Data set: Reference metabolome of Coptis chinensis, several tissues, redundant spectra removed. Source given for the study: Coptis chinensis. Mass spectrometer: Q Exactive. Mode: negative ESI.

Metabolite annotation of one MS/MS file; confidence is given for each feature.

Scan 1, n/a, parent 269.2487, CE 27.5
71.0138 5% = C3H3O2-
71.0500 1% = C4H7O-
73.0295 7% = C3H5O2-
120.0092 1%
169.1610 1%
223.2074 7% = C15H27O- (C2H6O lost)
225.2226 2% = C15H29O- (C2H4O lost)
239.2381 7% = C16H31O- (CH2O lost)
251.2021 4%
254.7436 1%
267.2333 5%
269.2487 100% = precursor
Which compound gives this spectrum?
C17H33O2-; most likely C17H34O2 as [M-H]-. No structure assigned.
Ranked candidates for C17H34O2 [M-H]-: 1-hydroxyheptadecan-2-one, CCCCCCCCCCCCCCCC(=O)CO (0.18) | 3-hydroxyheptadecan-2-one, CCCCCCCCCCCCCCC(O)C(C)=O (0.03) | other (0.79)

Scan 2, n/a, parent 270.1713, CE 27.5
57.0344 2% = C3H5O-
58.0296 2% = C2H4NO-
167.1441 23% = C11H19O-
198.1863 2% = C12H24NO- (C2O3 lost)
208.1703 14% = C13H22NO- (CH2O3 lost)
209.1548 2% = C13H21O2- (CH3NO2 lost)
224.1668 2%
226.1814 36% = C13H24NO2- (CO2 lost)
270.1712 100% = precursor
What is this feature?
Composition C14H24NO4-; not identified further.

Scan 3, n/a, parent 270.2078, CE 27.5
209.1912 43% = C14H25O- (CH3NO2 lost)
226.2174 3% = C14H28NO- (CO2 lost)
252.1967 8% = C15H26NO2- (H2O lost)
253.1812 39% = C15H25O3- (NH3 lost)
270.2078 100% = precursor
What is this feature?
C15H28NO3-; most likely C15H29NO3 as [M-H]-. No structure assigned.
Ranked candidates for C15H29NO3 [M-H]-: 15-amino-15-oxopentadecanoic acid, NC(=O)CCCCCCCCCCCCCC(=O)O (in silico) (0.20) | other (0.80)

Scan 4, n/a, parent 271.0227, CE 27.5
78.9590 51% = O3P-
93.0347 7% = C6H5O-
96.9695 95% = H2O4P-
173.0455 100% = C7H9O5- (H3PO4 lost)
271.0228 75% = precursor
What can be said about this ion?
Composition C7H12O9P-; not identified further.

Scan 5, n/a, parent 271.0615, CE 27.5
181.0659 7% = C13H9O- (C2H2O4 lost)
183.1391 5%
209.0610 35% = C14H9O2- (CH2O3 lost)
227.0715 100% = C14H11O3- (CO2 lost)
253.0498 4% = C15H9O4- (H2O lost)
271.0614 32% = precursor
What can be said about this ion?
Composition C15H11O5-; not identified further.

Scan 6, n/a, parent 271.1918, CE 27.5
57.0345 16% = C3H5O-
69.0345 11% = C4H5O-
71.0502 26% = C4H7O-
83.0504 9% = C5H7O-
87.0451 100% = C4H7O2-
109.0658 8% = C7H9O-
113.0970 9% = C7H13O-
127.0765 36% = C7H11O2-
147.1181 12% = C11H15-
159.1027 19% = C8H15O3-
165.1290 11% = C11H17O-
183.1392 89% = C11H19O2- (C4H8O2 lost)
195.1392 8% = C12H19O2- (C3H8O2 lost)
271.1917 65% = precursor
Best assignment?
Composition C15H27O4-; not identified further.

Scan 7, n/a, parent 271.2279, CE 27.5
127.1129 3% = C8H15O-
225.2230 3% = C15H29O- (CH2O2 lost)
253.2171 2% = C16H29O2- (H2O lost)
269.2116 1%
271.2281 100% = precursor
What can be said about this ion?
Composition C16H31O3-; not identified further.

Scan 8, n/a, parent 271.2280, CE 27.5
99.0813 1% = C6H11O-
155.1438 1% = C10H19O-
158.1364 1%
225.2225 1% = C15H29O- (CH2O2 lost)
245.7611 1%
253.2177 2% = C16H29O2- (H2O lost)
269.2129 2%
271.2281 100% = precursor
Annotation?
Composition C16H31O3-; not identified further.

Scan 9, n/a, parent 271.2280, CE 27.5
225.2225 80% = C15H29O- (CH2O2 lost)
271.2282 100% = precursor
Identity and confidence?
Composition C16H31O3-; not identified further.

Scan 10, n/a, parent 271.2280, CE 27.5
223.2064 4% = C15H27O- (CH4O2 lost)
225.2225 99% = C15H29O- (CH2O2 lost)
271.2281 100% = precursor
Best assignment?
Composition C16H31O3-; not identified further.

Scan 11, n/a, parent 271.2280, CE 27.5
225.2226 67% = C15H29O- (CH2O2 lost)
271.2281 100% = precursor
Which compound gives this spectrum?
Composition C16H31O3-; not identified further. Likely class: Fatty Acyls.

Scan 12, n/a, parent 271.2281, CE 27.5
71.0502 11% = C4H7O-
183.1755 9% = C12H23O- (C4H8O2 lost)
197.1912 13% = C13H25O- (C3H6O2 lost)
225.2224 27% = C15H29O- (CH2O2 lost)
253.2180 1% = C16H29O2- (H2O lost)
269.2126 2%
271.2281 100% = precursor
Which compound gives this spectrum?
Composition C16H31O3-; not identified further.

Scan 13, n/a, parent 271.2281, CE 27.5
99.9332 1%
225.2219 4% = C15H29O- (CH2O2 lost)
253.2179 1% = C16H29O2- (H2O lost)
269.2119 1%
271.2281 100% = precursor
Annotation?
Composition C16H31O3-; not identified further.

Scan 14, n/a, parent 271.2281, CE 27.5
127.1128 1% = C8H15O-
141.1280 1% = C9H17O-
218.7791 1%
225.2223 2% = C15H29O- (CH2O2 lost)
253.2177 2% = C16H29O2- (H2O lost)
269.2124 2%
271.2281 100% = precursor
Best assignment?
Composition C16H31O3-; not identified further.

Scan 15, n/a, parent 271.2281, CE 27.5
113.0969 3% = C7H13O-
141.1283 3% = C9H17O-
225.2221 4% = C15H29O- (CH2O2 lost)
253.2171 3% = C16H29O2- (H2O lost)
269.2097 1%
271.2280 100% = precursor
Which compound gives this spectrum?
Composition C16H31O3-; not identified further.

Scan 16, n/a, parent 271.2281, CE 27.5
99.0814 5% = C6H11O-
155.1441 4% = C10H19O-
225.2226 8% = C15H29O- (CH2O2 lost)
253.2177 2% = C16H29O2- (H2O lost)
269.2122 2%
271.2282 100% = precursor
What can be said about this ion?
Composition C16H31O3-; not identified further. Likely class: Fatty Acyls.

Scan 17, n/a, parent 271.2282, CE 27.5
211.2076 2% = C14H27O- (C2H4O2 lost)
225.2233 1% = C15H29O- (CH2O2 lost)
253.2173 2% = C16H29O2- (H2O lost)
269.2140 1%
271.2283 100% = precursor
What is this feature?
Composition C16H31O3-; not identified further.

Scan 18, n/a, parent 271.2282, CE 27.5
83.0503 1% = C5H7O-
85.0658 8% = C5H9O-
99.0813 1% = C6H11O-
169.1598 9% = C11H21O-
225.2225 18% = C15H29O- (CH2O2 lost)
269.2119 1%
271.2281 100% = precursor
Best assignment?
Composition C16H31O3-; not identified further.

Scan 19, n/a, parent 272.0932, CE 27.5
108.0455 100% = C6H6NO-
119.0502 8% = C8H7O-
120.0453 9% = C7H6NO-
151.0274 9%
152.0353 23% = C7H6NO3-
228.1035 9% = C14H14NO2- (CO2 lost)
272.0926 61% = precursor
Best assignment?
Composition C15H14NO4-; not identified further.

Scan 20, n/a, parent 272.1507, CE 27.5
87.0449 7% = C4H7O2-
102.0561 30% = C4H8NO2-
125.0972 81% = C8H13O-
209.1188 29% = C12H17O3- (CH5NO2 lost)
210.1501 6% = C12H20NO2- (CH2O3 lost)
227.1293 3% = C12H19O4- (CH3NO lost)
254.1392 13% = C13H20NO4- (H2O lost)
272.1507 100% = precursor
What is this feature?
Composition C13H22NO5-; not identified further.

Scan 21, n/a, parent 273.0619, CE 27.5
85.0295 23% = C4H5O2-
87.0450 16% = C4H7O2-
97.0294 8% = C5H5O2-
111.0451 9% = C6H7O2-
113.0245 88% = C5H5O3-
127.0399 5% = C6H7O3-
149.0608 7% = C9H9O2-
167.0712 10% = C9H11O3-
193.0505 27% = C10H9O4- (CH4O4 lost)
211.0611 12% = C10H11O5- (CH2O3 lost)
273.0621 100% = precursor
Annotation?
C11H13O8-; most likely C11H14O8 as [M-H]-. No structure assigned.

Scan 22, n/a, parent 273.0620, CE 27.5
85.0295 18% = C4H5O2-
87.0452 10% = C4H7O2-
97.0294 7% = C5H5O2-
111.0452 9% = C6H7O2-
113.0245 100% = C5H5O3-
127.0401 7% = C6H7O3-
139.0765 5% = C8H11O2-
149.0607 6% = C9H9O2-
167.0710 9% = C9H11O3-
193.0506 21% = C10H9O4- (CH4O4 lost)
211.0615 7% = C10H11O5- (CH2O3 lost)
273.0619 96% = precursor
Annotation?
C11H13O8-; most likely C11H14O8 as [M-H]-. No structure assigned.

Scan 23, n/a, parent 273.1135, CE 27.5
71.0501 4% = C4H7O-
85.0295 62% = C4H5O2-
99.0451 12% = C5H7O2-
113.0607 3% = C6H9O2-
125.0244 14% = C6H5O3-
131.0502 3% = C9H7O-
141.0559 39% = C7H9O3-
147.0815 11% = C10H11O-
173.0607 12% = C11H9O2-
201.0564 7% = C12H9O3- (C4H8O lost)
203.1078 33% = C13H15O2- (C3H2O2 lost)
217.0865 14% = C13H13O3- (C3H4O lost)
255.1027 26% = C16H15O3- (H2O lost)
273.1135 100% = precursor
What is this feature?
C16H17O4-; most likely C16H18O4 as [M-H]-. No structure assigned. Likely class: Benzene and substituted derivatives.

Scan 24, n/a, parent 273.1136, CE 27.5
141.0559 14% = C7H9O3-
173.0613 2% = C11H9O2-
183.0819 1% = C13H11O- (C3H6O3 lost)
255.1022 1% = C16H15O3- (H2O lost)
273.1136 100% = precursor
What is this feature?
C16H17O4-; most likely C16H18O4 as [M-H]-. No structure assigned.
Ranked candidates for C16H18O4 [M-H]-: C=CC(c1ccc(O)cc1)C1C(=O)CC(C)(C)OC1=O (0.10) | other (0.90)

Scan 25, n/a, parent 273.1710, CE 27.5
59.0138 17% = C2H3O2-
71.0137 4% = C3H3O2-
99.0815 8% = C6H11O-
115.0400 57% = C5H7O3-
127.1126 5% = C8H15O-
139.1129 30% = C9H15O-
155.1079 5% = C9H15O2-
157.1233 5% = C9H17O2-
273.1710 100% = precursor
Identity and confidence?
Composition C14H25O5-; not identified further.

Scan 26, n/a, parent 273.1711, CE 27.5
73.0294 100% = C3H5O2-
273.1711 18% = precursor
Best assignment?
Composition C14H25O5-; not identified further.

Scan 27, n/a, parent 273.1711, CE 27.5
59.0139 17% = C2H3O2-
71.0138 10% = C3H3O2-
73.0294 8% = C3H5O2-
83.0503 5% = C5H7O-
101.0608 8% = C5H9O2-
115.0398 22% = C5H7O3-
127.1123 7% = C8H15O-
129.0557 5% = C6H9O3-
139.1130 8% = C9H15O-
145.0507 15% = C6H9O4-
155.1078 5% = C9H15O2-
211.1342 6% = C12H19O3- (C2H6O2 lost)
229.0503 6%
273.1709 100% = precursor
Identity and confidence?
Composition C14H25O5-; not identified further.

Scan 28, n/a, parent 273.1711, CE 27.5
59.0138 17% = C2H3O2-
71.0138 9% = C3H3O2-
71.0501 4% = C4H7O-
99.0816 9% = C6H11O-
101.0605 2% = C5H9O2-
111.0816 18% = C7H11O-
129.0921 8% = C7H13O2-
137.0971 3% = C9H13O-
155.0715 24% = C8H11O3-
155.1076 17% = C9H15O2-
199.0979 3% = C10H15O4- (C4H10O lost)
237.1488 5% = C14H21O3- (2 H2O lost)
255.1608 5% = C14H23O4- (H2O lost)
273.1708 100% = precursor
Annotation?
Composition C14H25O5-; not identified further.

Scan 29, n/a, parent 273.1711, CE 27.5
59.0138 11% = C2H3O2-
71.0138 9% = C3H3O2-
73.0296 7% = C3H5O2-
101.0610 8% = C5H9O2-
115.0400 15% = C5H7O3-
127.1127 8% = C8H15O-
129.0555 13% = C6H9O3-
139.1129 14% = C9H15O-
145.0507 8% = C6H9O4-
175.1488 5% = C13H19- (CH6O5 lost)
193.1603 7% = C13H21O- (CH4O4 lost)
199.1341 8% = C11H19O3- (C3H6O2 lost)
255.1599 10% = C14H23O4- (H2O lost)
273.1709 100% = precursor
What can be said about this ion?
Composition C14H25O5-; not identified further.

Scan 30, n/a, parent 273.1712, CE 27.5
71.0503 6% = C4H7O-
75.0087 2% = C2H3O3-
83.0503 2% = C5H7O-
125.0971 1% = C8H13O-
127.1131 3% = C8H15O-
155.1082 1% = C9H15O2-
165.0916 1%
171.1024 6% = C9H15O3-
199.1345 7% = C11H19O3- (C3H6O2 lost)
201.1136 20% = C10H17O4- (C4H8O lost)
215.1286 8% = C11H19O4- (C3H6O lost)
237.1503 4% = C14H21O3- (2 H2O lost)
255.1599 3% = C14H23O4- (H2O lost)
273.1710 100% = precursor
What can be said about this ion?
Composition C14H25O5-; not identified further.
